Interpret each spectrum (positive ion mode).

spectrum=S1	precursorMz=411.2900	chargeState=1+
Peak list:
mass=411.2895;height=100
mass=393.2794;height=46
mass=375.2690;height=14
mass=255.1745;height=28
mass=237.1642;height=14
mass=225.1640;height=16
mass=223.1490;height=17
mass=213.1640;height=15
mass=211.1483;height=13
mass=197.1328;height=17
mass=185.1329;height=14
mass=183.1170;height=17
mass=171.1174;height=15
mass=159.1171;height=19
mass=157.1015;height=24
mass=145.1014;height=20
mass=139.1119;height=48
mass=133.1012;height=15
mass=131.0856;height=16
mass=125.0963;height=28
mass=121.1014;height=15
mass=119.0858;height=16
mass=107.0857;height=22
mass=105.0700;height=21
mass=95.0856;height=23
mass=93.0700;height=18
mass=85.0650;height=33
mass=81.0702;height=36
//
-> The ion is C27H39O3+. Observed at 522 s.
Peaks:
411.2895: precursor
393.2794: C27H37O2+ (H2O lost)
375.2690: C27H35O+ (2 H2O lost)
255.1745: C18H23O+
237.1642: C18H21+
225.1640: C17H21+
223.1490: C17H19+
213.1640: C16H21+
211.1483: C16H19+
197.1328: C15H17+
185.1329: C14H17+
183.1170: C14H15+
171.1174: C13H15+
159.1171: C12H15+
157.1015: C12H13+
145.1014: C11H13+
139.1119: C9H15O+
133.1012: C10H13+
131.0856: C10H11+
125.0963: C8H13O+
121.1014: C9H13+
119.0858: C9H11+
107.0857: C8H11+
105.0700: C8H9+
95.0856: C7H11+
93.0700: C7H9+
85.0650: C5H9O+
81.0702: C6H9+

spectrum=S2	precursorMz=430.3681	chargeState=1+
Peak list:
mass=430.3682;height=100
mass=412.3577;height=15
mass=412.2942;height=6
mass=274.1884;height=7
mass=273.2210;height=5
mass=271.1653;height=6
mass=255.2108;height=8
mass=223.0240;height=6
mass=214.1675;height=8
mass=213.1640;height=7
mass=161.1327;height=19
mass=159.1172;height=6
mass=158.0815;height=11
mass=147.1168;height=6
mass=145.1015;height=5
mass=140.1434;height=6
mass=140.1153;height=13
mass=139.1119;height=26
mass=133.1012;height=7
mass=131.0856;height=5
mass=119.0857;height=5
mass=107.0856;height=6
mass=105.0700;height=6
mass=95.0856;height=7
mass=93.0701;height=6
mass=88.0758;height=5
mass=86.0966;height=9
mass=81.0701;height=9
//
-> C28H48NO2+; most likely C28H47NO2 as [M+H]+. No structure assigned. Observed at 522 s.
Peaks:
430.3682: precursor
412.3577: C28H46NO+ (H2O lost)
273.2210: C19H29O+
255.2108: C19H27+
213.1640: C16H21+
161.1327: C12H17+
159.1172: C12H15+
147.1168: C11H15+
145.1015: C11H13+
140.1434: C9H18N+
139.1119: C9H15O+
133.1012: C10H13+
131.0856: C10H11+
119.0857: C9H11+
107.0856: C8H11+
105.0700: C8H9+
95.0856: C7H11+
93.0701: C7H9+
88.0758: C4H10NO+
86.0966: C5H12N+
81.0701: C6H9+
Chance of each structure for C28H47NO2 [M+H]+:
28-Methylspirosolan-3-ol, CC1CCC2(OC3CC4C5CCC6CC(O)CCC6(C)C5CCC4(C)C3C2C)N(C)C1 (0.11)
COC1CCC2(C)C(CCC3C2CCC2(C)C3CC3OC4(CCC(C)CN4)C(C)C32)C1 (0.07)
CCC1C2C(CC3C4CCC5CC(O)CCC5(C)C4CCC32C)OC12CCC(C)CN2 (0.04)
not listed (0.78)

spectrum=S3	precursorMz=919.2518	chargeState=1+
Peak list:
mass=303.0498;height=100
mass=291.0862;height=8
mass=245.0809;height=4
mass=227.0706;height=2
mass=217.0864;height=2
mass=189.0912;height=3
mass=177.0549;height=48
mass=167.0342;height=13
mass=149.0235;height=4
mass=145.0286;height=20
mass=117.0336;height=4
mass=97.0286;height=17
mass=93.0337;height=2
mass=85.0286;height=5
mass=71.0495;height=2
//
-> The ion is C42H47O23+. Observed at 524 s.
Peaks:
303.0498: C15H11O7+
291.0862: C15H15O6+
245.0809: C14H13O4+
177.0549: C10H9O3+
167.0342: C8H7O4+
145.0286: C9H5O2+
97.0286: C5H5O2+
85.0286: C4H5O2+

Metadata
Source: Solanum lycopersicum
Mass spectrometer: Q Exactive
Material: Locular Tissue
Extract: methanol-water (1:1)
Method: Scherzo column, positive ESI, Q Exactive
Study: Tomato Endophyte Positive Mode
